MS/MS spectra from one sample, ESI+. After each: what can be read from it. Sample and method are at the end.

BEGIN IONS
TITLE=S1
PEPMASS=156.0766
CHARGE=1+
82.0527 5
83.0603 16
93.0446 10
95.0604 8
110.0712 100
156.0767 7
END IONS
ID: histidine, C6H9N3O2, [M+H]+, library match (level 2). SMILES NC(Cc1cnc[nH]1)C(=O)O. Class: Organic acids and derivatives / Carboxylic acids and derivatives. Elutes at 13.6 min. Collision energy 50.
Assigned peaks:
83.0603 = C4H7N2+ (piece *Cc1cnc[nH]1)
93.0446 = C5H5N2+ (loss of CH5NO2)
95.0604 = C5H7N2+ (loss of CH3NO2)
110.0712 = C5H8N3+ histidine immonium
156.0767 = C6H10N3O2+ (precursor)

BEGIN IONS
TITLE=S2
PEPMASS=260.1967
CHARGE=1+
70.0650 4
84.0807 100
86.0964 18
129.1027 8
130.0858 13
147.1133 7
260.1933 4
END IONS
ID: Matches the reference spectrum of H-Lys-Leu-OH. Formula C12H25N3O3, ion [M+H]+, structure CC(C)CC(NC(=O)C(N)CCCCN)C(=O)O. The spectrum does not separate it from Lysyl-Isoleucine (CCC(C)C(NC(=O)C(N)CCCCN)C(=O)O). Compound class: Organic acids and derivatives > Carboxylic acids and derivatives. Elutes at 13.6 min. Collision energy 50.
Assigned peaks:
84.0807 = C5H10N+ (loss of C7H16N2O3)
86.0964 = C5H12N+ (loss of C7H14N2O3)
129.1027 = C6H13N2O+ (loss of C6H13NO2)
130.0858 = C6H12NO2+ (loss of C6H14N2O)
147.1133 = C6H15N2O2+ (loss of C6H11NO)

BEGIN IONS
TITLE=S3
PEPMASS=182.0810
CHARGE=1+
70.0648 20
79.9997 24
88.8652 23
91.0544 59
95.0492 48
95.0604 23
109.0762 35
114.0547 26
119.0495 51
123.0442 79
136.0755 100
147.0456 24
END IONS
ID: Tentative: Tyrosine (C9H11NO3, [M+H]+), NC(Cc1ccc(O)cc1)C(=O)O, or a close isomer. Elutes at 13.5 min. Collision energy 50.
Assigned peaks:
91.0544 = C7H7+ (loss of C2H5NO3)
95.0492 = C6H7O+ (loss of C3H5NO2)
119.0495 = C8H7O+ (loss of CH5NO2)
123.0442 = C7H7O2+ (loss of C2H5NO)
136.0755 = C8H10NO+ (loss of CH2O2)

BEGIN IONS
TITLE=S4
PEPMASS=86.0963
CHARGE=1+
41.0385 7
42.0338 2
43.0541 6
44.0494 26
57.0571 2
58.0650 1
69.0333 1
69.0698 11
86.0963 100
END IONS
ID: The ion is C5H12N+. May be an in-source fragment. (p = 1.00). Elutes at 13.6 min. Collision energy 50.
Assigned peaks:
41.0385 = C3H5+ (loss of C2H7N)
42.0338 = C2H4N+ (loss of C3H8)
43.0541 = C3H7+ (loss of C2H5N)
44.0494 = C2H6N+ (loss of C3H6)
58.0650 = C3H8N+ (loss of C2H4)
69.0698 = C5H9+ (loss of NH3)
86.0963 = C5H12N+ (precursor)

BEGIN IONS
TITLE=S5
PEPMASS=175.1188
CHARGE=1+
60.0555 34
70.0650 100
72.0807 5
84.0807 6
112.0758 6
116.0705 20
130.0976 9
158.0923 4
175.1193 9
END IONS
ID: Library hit: Arginine; C6H14N4O2; [M+H]+; N=C(N)NCCCC(N)C(=O)O. (Organic acids and derivatives / Carboxylic acids and derivatives). Elutes at 13.6 min. Collision energy 50.
Assigned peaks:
70.0650 = C4H8N+ (loss of C2H7N3O2)
72.0807 = C4H10N+ (loss of C2H5N3O2)
116.0705 = C5H10NO2+ (piece *CCCC(N)C(=O)O)
130.0976 = C5H12N3O+ (loss of CH3NO)
158.0923 = C6H12N3O2+ (loss of NH3)
175.1193 = C6H15N4O2+ (precursor)

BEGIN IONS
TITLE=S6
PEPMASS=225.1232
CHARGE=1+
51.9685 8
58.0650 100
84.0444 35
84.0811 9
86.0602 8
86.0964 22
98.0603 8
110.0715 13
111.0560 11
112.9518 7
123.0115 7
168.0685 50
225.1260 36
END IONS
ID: The ion is C11H17N2O3+. (p = 0.99). Elutes at 13.6 min. Collision energy 50.
Assigned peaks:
58.0650 = C3H8N+ (loss of C8H9NO3)
84.0444 = C4H6NO+ (loss of C7H11NO2)
84.0811 = C5H10N+ (loss of C6H7NO3)
86.0602 = C4H8NO+ (loss of C7H9NO2)
86.0964 = C5H12N+ (loss of C6H5NO3)
98.0603 = C5H8NO+ (loss of C6H9NO2)
111.0560 = C5H7N2O+ (loss of C6H10O2)

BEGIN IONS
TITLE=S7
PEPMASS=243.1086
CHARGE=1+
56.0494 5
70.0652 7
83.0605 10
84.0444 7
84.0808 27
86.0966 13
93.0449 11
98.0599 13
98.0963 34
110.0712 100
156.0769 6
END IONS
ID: The ion is C9H15N4O4+. Class: Carboxylic acids and derivatives. (p = 1.00). Elutes at 13.6 min. Collision energy 50.
Assigned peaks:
56.0494 = C3H6N+ (loss of C6H9N3O4)
70.0652 = C4H8N+ (loss of C5H7N3O4)
83.0605 = C4H7N2+ (loss of C5H8N2O4)
84.0444 = C4H6NO+ (loss of C5H9N3O3)
84.0808 = C5H10N+ (loss of C4H5N3O4)
86.0966 = C5H12N+ (loss of C4H3N3O4)
93.0449 = C5H5N2+ (loss of C4H10N2O4)
98.0599 = C5H8NO+ (loss of C4H7N3O3)
98.0963 = C6H12N+ (loss of C3H3N3O4)
110.0712 = C5H8N3+ (loss of C4H7NO4)
156.0769 = C6H10N3O2+ (loss of C3H5NO2)

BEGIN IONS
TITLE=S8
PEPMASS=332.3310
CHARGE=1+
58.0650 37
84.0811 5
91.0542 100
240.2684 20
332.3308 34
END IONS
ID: The ion is C23H42N+. Class: Benzene and substituted derivatives. (p = 1.00). Elutes at 13.6 min. Collision energy 50.
Assigned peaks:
58.0650 = C3H8N+
84.0811 = C5H10N+
91.0542 = C7H7+
240.2684 = C16H34N+ (loss of C7H8)
332.3308 = C23H42N+ (precursor)

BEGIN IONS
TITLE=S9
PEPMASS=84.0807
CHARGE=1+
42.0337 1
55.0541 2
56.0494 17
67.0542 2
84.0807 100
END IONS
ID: The ion is C5H10N+. (p = 1.00). Elutes at 13.6 min. Collision energy 50.
Assigned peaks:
42.0337 = C2H4N+ (loss of C3H6)
55.0541 = C4H7+ (loss of CH3N)
56.0494 = C3H6N+ (loss of C2H4)
67.0542 = C5H7+ (loss of NH3)
84.0807 = C5H10N+ (precursor)

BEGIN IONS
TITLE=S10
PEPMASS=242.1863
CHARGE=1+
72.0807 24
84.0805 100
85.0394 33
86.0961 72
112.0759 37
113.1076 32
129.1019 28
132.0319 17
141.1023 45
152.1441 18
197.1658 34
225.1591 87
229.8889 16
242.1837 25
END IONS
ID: Ion C12H24N3O2+, likely [M+H]+ of C12H23N3O2; structure open. (p = 0.74). Elutes at 13.6 min. Collision energy 50.
Assigned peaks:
72.0807 = C4H10N+ (loss of C8H14N2O2)
84.0805 = C5H10N+ (loss of C7H14N2O2)
85.0394 = C3H5N2O+ (loss of C9H19NO)
86.0961 = C5H12N+ (loss of C7H12N2O2)
112.0759 = C6H10NO+ (loss of C6H14N2O)
113.1076 = C6H13N2+ (loss of C6H11NO2)
129.1019 = C6H13N2O+ (loss of C6H11NO)
141.1023 = C7H13N2O+ (loss of C5H11NO)
152.1441 = C10H18N+ (loss of C2H6N2O2)
225.1591 = C12H21N2O2+ (loss of NH3)
242.1837 = C12H24N3O2+ (precursor)
Possible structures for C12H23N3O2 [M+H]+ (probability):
3-(4-aminobutyl)-6-(2-methylpropyl)piperazine-2,5-dione, CC(C)CC1NC(=O)C(CCCCN)NC1=O, p=0.23
3-(4-aminobutyl)-6-[(2S)-butan-2-yl]piperazine-2,5-dione, CCC(C)C1NC(=O)C(CCCCN)NC1=O (in silico), p=0.04
other, p=0.73

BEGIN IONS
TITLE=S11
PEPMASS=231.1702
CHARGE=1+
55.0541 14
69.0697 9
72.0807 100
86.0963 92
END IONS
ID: Level 3: C11H22N2O3 | [M+H]+ | ValylIsoleucine or isomer | CCC(C)C(NC(=O)C(N)C(C)C)C(=O)O Could also be Leucylvaline (CC(C)CC(N)C(=O)NC(C(=O)O)C(C)C). Elutes at 13.6 min. Collision energy 50.
Assigned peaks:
55.0541 = C4H7+ (loss of C7H16N2O3)
72.0807 = C4H10N+ (loss of C7H13NO3)
86.0963 = C5H12N+ (loss of C6H11NO3)

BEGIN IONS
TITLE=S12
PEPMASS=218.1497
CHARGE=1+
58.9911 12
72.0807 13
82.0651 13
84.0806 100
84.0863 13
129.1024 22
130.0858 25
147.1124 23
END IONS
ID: The ion is C9H20N3O3+. (p = 0.99). Elutes at 13.5 min. Collision energy 50.
Assigned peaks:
72.0807 = C4H10N+ (loss of C5H10N2O3)
82.0651 = C5H8N+ (loss of C4H12N2O3)
84.0806 = C5H10N+ (loss of C4H10N2O3)
129.1024 = C6H13N2O+ (loss of C3H7NO2)
130.0858 = C6H12NO2+ (loss of C3H8N2O)
147.1124 = C6H15N2O2+ (loss of C3H5NO)

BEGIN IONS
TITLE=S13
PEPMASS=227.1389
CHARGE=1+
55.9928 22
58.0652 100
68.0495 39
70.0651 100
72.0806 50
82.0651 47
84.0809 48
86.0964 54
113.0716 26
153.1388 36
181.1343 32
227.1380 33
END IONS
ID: Ion C11H19N2O3+, likely [M+H]+ of C11H18N2O3; structure open. Class: Carboxylic acids and derivatives. (p = 0.96). Elutes at 13.6 min. Collision energy 50.
Assigned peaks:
58.0652 = C3H8N+ (loss of C8H11NO3)
68.0495 = C4H6N+ (loss of C7H13NO3)
70.0651 = C4H8N+ (loss of C7H11NO3)
72.0806 = C4H10N+ (loss of C7H9NO3)
82.0651 = C5H8N+ (loss of C6H11NO3)
84.0809 = C5H10N+ (loss of C6H9NO3)
86.0964 = C5H12N+ (loss of C6H7NO3)
113.0716 = C5H9N2O+ (loss of C6H10O2)
153.1388 = C9H17N2+ (loss of C2H2O3)
181.1343 = C10H17N2O+ (loss of CH2O2)
227.1380 = C11H19N2O3+ (precursor)
Possible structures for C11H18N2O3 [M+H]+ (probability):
cyclo(L-Leu-L-4-Hyp), CC(C)CC1NC(=O)C2CC(O)CN2C1=O, p=0.12
CC(C)CC1NC(=O)C2C(O)CCN2C1=O, p=0.10
CCC(C)C1NC(=O)C2C(O)CCN2C1=O, p=0.07
CCC(C)C1NC(=O)C2CCC(O)N2C1=O, p=0.04
Staphyloamide A, CCC(C)C1NC(=O)C2(O)CCCN2C1=O, p=0.04
other, p=0.63

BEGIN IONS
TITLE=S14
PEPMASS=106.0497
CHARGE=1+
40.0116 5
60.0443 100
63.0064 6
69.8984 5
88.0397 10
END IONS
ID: Ion C3H8NO3+, likely [M+H]+ of C3H7NO3; structure open. Class: Carboxylic acids and derivatives. (p = 0.99). Elutes at 13.6 min. Collision energy 50.
Assigned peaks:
60.0443 = C2H6NO+ (loss of CH2O2)
88.0397 = C3H6NO2+ (loss of H2O)
Possible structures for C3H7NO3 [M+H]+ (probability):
SERINE, NC(CO)C(=O)O, p=0.26
[(1S)-1-carboxyethyl]-oxidoazanium, CC([NH2+][O-])C(=O)O, p=0.05
other, p=0.69

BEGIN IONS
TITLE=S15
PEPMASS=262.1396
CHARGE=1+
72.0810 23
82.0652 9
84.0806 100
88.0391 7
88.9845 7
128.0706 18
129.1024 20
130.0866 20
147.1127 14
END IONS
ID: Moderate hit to Alpha-Aspartyl-lysine, NCCCCC(NC(=O)C(N)CC(=O)O)C(=O)O; C10H19N3O5 as [M+H]+. The formula is firmer than the structure. Elutes at 13.5 min. Collision energy 50.
Assigned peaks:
84.0806 = C5H10N+ (loss of C5H10N2O5)
88.0391 = C3H6NO2+ (loss of C7H14N2O3)
128.0706 = C6H10NO2+ (loss of C4H10N2O3)
129.1024 = C6H13N2O+ (loss of C4H7NO4)
130.0866 = C6H12NO2+ (loss of C4H8N2O3)
147.1127 = C6H15N2O2+ (loss of C4H5NO3)

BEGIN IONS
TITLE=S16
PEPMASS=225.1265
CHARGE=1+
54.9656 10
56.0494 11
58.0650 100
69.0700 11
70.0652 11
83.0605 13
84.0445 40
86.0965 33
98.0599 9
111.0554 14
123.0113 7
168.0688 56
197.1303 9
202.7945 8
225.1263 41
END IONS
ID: The ion is C8H21N2O3S+. (p = 1.00). Elutes at 13.6 min. Collision energy 50.
Assigned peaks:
56.0494 = C3H6N+ (loss of C5H15NO3S)
58.0650 = C3H8N+ (loss of C5H13NO3S)
69.0700 = C5H9+ (loss of C3H12N2O3S)
70.0652 = C4H8N+ (loss of C4H13NO3S)
83.0605 = C4H7N2+ (loss of C4H14O3S)
84.0445 = C4H6NO+ (loss of C4H15NO2S)
86.0965 = C5H12N+ (loss of C3H9NO3S)
98.0599 = C5H8NO+ (loss of C3H13NO2S)
111.0554 = C5H7N2O+ (loss of C3H14O2S)
123.0113 = C3H7O3S+ (loss of C5H14N2)
168.0688 = C5H14NO3S+ (loss of C3H7N)
225.1263 = C8H21N2O3S+ (precursor)
Possible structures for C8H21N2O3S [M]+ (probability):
3-aminopropyl-dimethyl-(3-sulfopropyl)azanium, C[N+](C)(CCCN)CCCS(=O)(=O)O, p=0.30
other, p=0.70

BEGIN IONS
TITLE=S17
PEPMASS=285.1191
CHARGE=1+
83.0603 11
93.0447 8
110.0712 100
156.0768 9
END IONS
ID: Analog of N-Acetylhistidine (CC(=O)NC(Cc1cnc[nH]1)C(=O)O); mass difference +87.0320, +C3H5NO2. 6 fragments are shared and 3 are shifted. Formula C11H16N4O5, [M+H]+. The formula is firmer than the structure. Elutes at 13.6 min. Collision energy 50.
Assigned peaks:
83.0603 = C4H7N2+
93.0447 = C5H5N2+ (loss of C6H12N2O5)
110.0712 = C5H8N3+ (loss of C6H9NO5)
156.0768 = C6H10N3O2+ (loss of C5H7NO3)

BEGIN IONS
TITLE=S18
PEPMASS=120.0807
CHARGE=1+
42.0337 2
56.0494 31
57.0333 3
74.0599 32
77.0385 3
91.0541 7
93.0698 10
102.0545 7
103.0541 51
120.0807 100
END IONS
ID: The ion is C8H10N+. May be an in-source fragment. (p = 1.00). Elutes at 13.6 min. Collision energy 50.
Assigned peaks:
42.0337 = C2H4N+ (loss of C6H6)
56.0494 = C3H6N+ (loss of C5H4)
77.0385 = C6H5+ (loss of C2H5N)
91.0541 = C7H7+ (loss of CH3N)
93.0698 = C7H9+ (loss of HCN)
103.0541 = C8H7+ (loss of NH3)
120.0807 = C8H10N+ (precursor)

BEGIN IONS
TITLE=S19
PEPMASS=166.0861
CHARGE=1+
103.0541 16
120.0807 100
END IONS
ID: C9H11NO2, seen as [M+H]+. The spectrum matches Phenylalanine, NC(Cc1ccccc1)C(=O)O (MSI level 2). Elutes at 13.6 min. Collision energy 50.
Assigned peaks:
103.0541 = C8H7+ (loss of CH5NO2)
120.0807 = C8H10N+ (loss of CH2O2)

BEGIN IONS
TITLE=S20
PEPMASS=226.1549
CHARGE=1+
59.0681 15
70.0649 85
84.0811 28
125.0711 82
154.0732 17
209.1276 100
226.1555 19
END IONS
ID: Ion C11H20N3O2+, likely [M+H]+ of C11H19N3O2; structure open. Class: Carboxylic acids and derivatives. (p = 0.82). Elutes at 13.6 min. Collision energy 50.
Assigned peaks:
70.0649 = C4H8N+ (loss of C7H12N2O2)
84.0811 = C5H10N+ (loss of C6H10N2O2)
125.0711 = C6H9N2O+ (loss of C5H11NO)
154.0732 = C7H10N2O2+•
209.1276 = C11H17N2O2+ (loss of NH3)
226.1555 = C11H20N3O2+ (precursor)
Possible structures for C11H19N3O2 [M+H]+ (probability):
NCCCCC1NC(=O)C2CCCN2C1=O, p=0.30
other, p=0.70

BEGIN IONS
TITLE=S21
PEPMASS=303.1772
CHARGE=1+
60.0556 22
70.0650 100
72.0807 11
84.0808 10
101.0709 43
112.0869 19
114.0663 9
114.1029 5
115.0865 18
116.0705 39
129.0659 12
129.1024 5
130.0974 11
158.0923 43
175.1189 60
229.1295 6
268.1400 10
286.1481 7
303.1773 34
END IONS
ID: The ion is C11H23N6O4+. (p = 1.00). Elutes at 13.6 min. Collision energy 50.
Assigned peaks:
70.0650 = C4H8N+
72.0807 = C4H10N+
84.0808 = C5H10N+
101.0709 = C4H9N2O+
112.0869 = C5H10N3+ (loss of C6H13N3O4)
114.0663 = C4H8N3O+ (loss of C7H15N3O3)
114.1029 = C5H12N3+ (loss of C6H11N3O4)
115.0865 = C5H11N2O+ (loss of C6H12N4O3)
116.0705 = C5H10NO2+ (loss of C6H13N5O2)
129.0659 = C5H9N2O2+ (loss of C6H14N4O2)
129.1024 = C6H13N2O+ (loss of C5H10N4O3)
130.0974 = C5H12N3O+ (loss of C6H11N3O3)
158.0923 = C6H12N3O2+ (loss of C5H11N3O2)
175.1189 = C6H15N4O2+ (loss of C5H8N2O2)
229.1295 = C9H17N4O3+ (loss of C2H6N2O)
268.1400 = C11H18N5O3+ (loss of H2O + NH3)
303.1773 = C11H23N6O4+ (precursor)

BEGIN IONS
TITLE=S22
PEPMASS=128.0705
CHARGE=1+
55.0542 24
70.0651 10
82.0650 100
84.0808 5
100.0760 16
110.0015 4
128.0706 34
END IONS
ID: The ion is C6H10NO2+. (p = 1.00). Elutes at 13.6 min. Collision energy 50.
Assigned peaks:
55.0542 = C4H7+ (loss of C2H3NO2)
70.0651 = C4H8N+ (loss of C2H2O2)
82.0650 = C5H8N+ (loss of CH2O2)
84.0808 = C5H10N+ (loss of CO2)
100.0760 = C5H10NO+ (loss of CO)
128.0706 = C6H10NO2+ (precursor)

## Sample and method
Sample origin: Escherichia coli
MS platform: Thermo Orbitrap Exploris 240
Dose: 4x MIC
Time: 4 h
Strain: clinical isolate
Material: culture supernatant
Dataset: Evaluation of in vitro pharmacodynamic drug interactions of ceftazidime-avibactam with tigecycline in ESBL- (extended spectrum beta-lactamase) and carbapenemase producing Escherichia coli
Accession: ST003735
